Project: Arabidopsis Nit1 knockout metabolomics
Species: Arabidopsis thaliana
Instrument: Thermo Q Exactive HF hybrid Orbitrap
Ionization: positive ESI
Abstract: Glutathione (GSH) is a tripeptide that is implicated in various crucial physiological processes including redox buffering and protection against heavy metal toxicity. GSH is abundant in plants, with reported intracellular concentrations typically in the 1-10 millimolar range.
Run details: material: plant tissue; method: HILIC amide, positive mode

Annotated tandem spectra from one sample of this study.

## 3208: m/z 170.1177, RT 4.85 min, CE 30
strong (>30%): 55.055 [C4H7+] 83.086 [C6H11+ loss of C3H5NO2] 97.101 [C7H13+ loss of C2H3NO2] 107.086 [C8H11+ loss of CH5NO2] 124.112 [C8H14N+ loss of CH2O2] 125.096 [C8H13O+ loss of CH3NO] 135.081 [C9H11O+ loss of H2O + NH3] 142.123 [C8H16NO+ loss of CO] 170.118 [precursor]
medium (5-30%): 57.070 [C4H9+] 67.054 [C5H7+] 69.034 [C4H5O+] 69.070 [C5H9+] 79.054 [C6H7+ loss of C3H9NO2] 81.070 [C6H9+ loss of C3H7NO2] 86.060 [C4H8NO+ loss of C5H8O] 93.070 [C7H9+ loss of C2H7NO2] 100.112 [C6H14N+ loss of C3H2O2] 109.101 [C8H13+ loss of CH3NO2] 152.071 152.107 [C9H14NO+ loss of H2O] 153.091 [C9H13O2+ loss of NH3]
Ion formula C9H16NO2+; adduct and structure open.

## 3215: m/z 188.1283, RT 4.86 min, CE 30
strong (>30%): 142.123 [C8H16NO+ loss of CH2O2] 170.118 [C9H16NO2+ loss of H2O]
medium (5-30%): 74.060 [C3H8NO+] 83.086 [C6H11+] 97.101 [C7H13+ loss of C2H5NO3] 107.086 [C8H11+ loss of CH7NO3] 124.112 [C8H14N+ loss of CH2O2 + H2O] 125.096 [C8H13O+ loss of CH5NO2] 128.071 [C6H10NO2+ loss of C3H8O] 135.081 [C9H11O+ loss of 2 H2O + NH3] 142.032 146.081 [C6H12NO3+ loss of C3H6] 153.091 [C9H13O2+ loss of H2O + NH3] 188.129 [precursor]
weak (<5%): 55.055 69.070 [C5H9+] 79.054 [C6H7+] 81.033 [C5H5O+] 110.060 152.107 170.082
Likely formula C9H17NO3 ([M+H]+, ion C9H18NO3+). Class: Fatty Acyls.
Possible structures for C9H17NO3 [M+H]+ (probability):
- 9-amino-9-oxononanoic acid, NC(=O)CCCCCCCC(=O)O 0.34
- 8-amino-7-oxononanoic acid, CC(N)C(=O)CCCCCC(=O)O 0.07
- 8-amino-2-methyl-8-oxooctanoic acid, CC(CCCCCC(N)=O)C(=O)O 0.05
- other 0.54

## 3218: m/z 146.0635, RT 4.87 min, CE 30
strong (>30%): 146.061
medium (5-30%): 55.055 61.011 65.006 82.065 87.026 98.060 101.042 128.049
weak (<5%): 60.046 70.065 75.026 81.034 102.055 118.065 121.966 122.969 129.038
No annotation.

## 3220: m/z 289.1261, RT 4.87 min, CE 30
strong (>30%): 289.126 [precursor]
medium (5-30%): 127.039 [C6H7O3+]
weak (<5%): 70.065 85.028 [C4H5O2+] 113.071 164.070 257.108 271.039
Likely formula C11H22O7 ([M+Na]+, ion C11H22NaO7+). This ion alone may not settle the call.

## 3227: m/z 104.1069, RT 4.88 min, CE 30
strong (>30%): 104.107 [precursor]
medium (5-30%): 60.081 [C3H10N+ protonated trimethylamine]
weak (<5%): 58.066 [C3H8N+ dimethyliminium] 59.073
C5H14NO, seen as [M]+; assigned to Choline, C[N+](C)(C)CCO.
Possible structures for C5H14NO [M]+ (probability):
- Choline, C[N+](C)(C)CCO 0.93
- other 0.07
